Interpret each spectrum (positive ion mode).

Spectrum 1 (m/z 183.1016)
105.0336 100 "C7H5O+ (C3H10O2 lost)"
98.9842 19
95.0856 18 "C7H11+ (C3H4O3 lost)"
123.0804 17 "C8H11O+ (C2H4O2 lost)"
127.0156 16
183.1008 15 "C10H15O3+ (precursor)"
123.1170 14
165.0912 12 "C10H13O2+ (H2O lost)"
109.1012 10 "C8H13+ (C2H2O3 lost)"
137.1328 10
-> C10H15O3+; most likely C10H14O3 as [M+H]+. No structure assigned. RT = 21.9 min

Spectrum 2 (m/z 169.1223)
107.0855 100 "C8H11+ (C2H6O2 lost)"
151.1118 64 "C10H15O+ (H2O lost)"
123.1169 45 "C9H15+ (CH2O2 lost)"
109.1012 34 "C8H13+ (C2H4O2 lost)"
109.0648 31 "C7H9O+ (C3H8O lost)"
169.1225 26 "C10H17O2+ (precursor)"
133.1013 23 "C10H13+ (2 H2O lost)"
93.0699 22 "C7H9+ (C3H8O2 lost)"
81.0699 22 "C6H9+ (C4H8O2 lost)"
95.0857 19 "C7H11+ (C3H6O2 lost)"
-> C10H17O2+; most likely C10H16O2 as [M+H]+. No structure assigned. RT = 22.1 min

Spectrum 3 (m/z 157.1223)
69.0700 100 "C5H9+ (C4H8O2 lost)"
139.1118 99 "C9H15O+ (H2O lost)"
121.1013 64 "C9H13+ (2 H2O lost)"
97.1012 61 "C7H13+ (C2H4O2 lost)"
139.0754 57
97.0649 49 "C6H9O+ (C3H8O lost)"
111.0805 43 "C7H11O+ (C2H6O lost)"
157.1223 43 "C9H17O2+ (precursor)"
93.0699 43 "C7H9+ (C2H8O2 lost)"
111.1169 42 "C8H15+ (CH2O2 lost)"
-> C9H17O2+; most likely C9H16O2 as [M+H]+. No structure assigned. RT = 22.2 min.
Possible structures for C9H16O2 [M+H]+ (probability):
- 0.03 Hept-trans-2-en-1-yl acetate, CCCCC=CCOC(C)=O
- 0.03 hex-2-en-1-yl propanoate, CCCC=CCOC(=O)CC
- 0.03 Delta-nonalactone, CCCCC1CCCC(=O)O1
- 0.03 Allyl hexanoate, C=CCOC(=O)CCCCC
- 0.88 something else

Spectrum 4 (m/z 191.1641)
59.0494 100 "C3H7O+"
135.1170 22
57.0702 19 "C4H9+"
107.0702 14 "C4H11O3+ (C6H12 lost)"
85.1012 14 "C6H13+"
173.0964 13
89.0598 12 "C4H9O2+"
73.0285 11 "C3H5O2+"
107.0858 7 "C8H11+ (C2H12O3 lost)"
69.0700 7 "C5H9+"
-> C10H23O3+; most likely C10H22O3 as [M+H]+. No structure assigned. RT = 22.2 min

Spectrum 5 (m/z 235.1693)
235.1693 100 "C15H23O2+ (precursor)"
101.0597 19 "C5H9O2+"
179.1069 14 "C11H15O2+ (C4H8 lost)"
217.1955 6
221.2710 5
155.8603 4
59.0495 4 "C3H7O+"
218.1110 4
217.1598 4 "C15H21O+ (H2O lost)"
58.9671 4
-> The ion is C15H23O2+. RT = 22.0 min.
Possible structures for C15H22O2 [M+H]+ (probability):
- 0.14 Petasol, C=C(C)C1CC2(C)C(=CC1=O)CCC(O)C2C
- 0.86 something else

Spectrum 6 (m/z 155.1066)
109.1012 100 "C8H13+ (CH2O2 lost)"
95.0856 65 "C7H11+ (C2H4O2 lost)"
81.0699 41 "C6H9+ (C3H6O2 lost)"
67.0544 40 "C5H7+ (C4H8O2 lost)"
137.0963 39 "C9H13O+ (H2O lost)"
155.1066 30 "C9H15O2+ (precursor)"
119.0857 22 "C9H11+ (2 H2O lost)"
137.1324 18
97.0649 14 "C6H9O+ (C3H6O lost)"
57.0338 12 "C3H5O+ (C6H10O lost)"
-> C9H15O2+; most likely C9H14O2 as [M+H]+. No structure assigned. RT = 22.1 min.
Possible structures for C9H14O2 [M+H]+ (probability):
- 0.18 5-pent-1-enyloxolan-2-one, CCCC=CC1CCC(=O)O1
- 0.82 something else

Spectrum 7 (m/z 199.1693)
111.1169 100 "C8H15+ (C4H8O2 lost)"
69.0700 78 "C5H9+"
83.0856 17 "C6H11+"
163.1481 15 "C12H19+ (2 H2O lost)"
121.1016 13 "C9H13+ (C3H10O2 lost)"
199.1695 12 "C12H23O2+ (precursor)"
97.1013 10 "C7H13+"
153.0913 9
55.0546 8 "C4H7+"
181.1221 8
-> The ion is C12H23O2+. RT = 22.1 min

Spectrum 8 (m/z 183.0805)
105.0336 100 "C7H5O+ (C6H6 lost)"
183.0804 57 "C13H11O+ (precursor)"
127.0155 22
98.9842 22
95.0855 14
123.0804 14
123.1168 13
109.1012 11
137.0961 9
165.0910 9
-> C13H11O+; most likely C13H10O as [M+H]+. No structure assigned. RT = 21.9 min.
Possible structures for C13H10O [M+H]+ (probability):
- 0.43 Benzophenone, O=C(c1ccccc1)c1ccccc1
- 0.57 something else

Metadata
Instrument: Q Exactive HF
Preparation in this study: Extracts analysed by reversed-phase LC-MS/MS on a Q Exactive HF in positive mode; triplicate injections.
Run type: pooled QC
Method: positive mode LC-MS/MS, Q Exactive HF
Data set: DOM Interlab-LCMS 2021 - Lab24
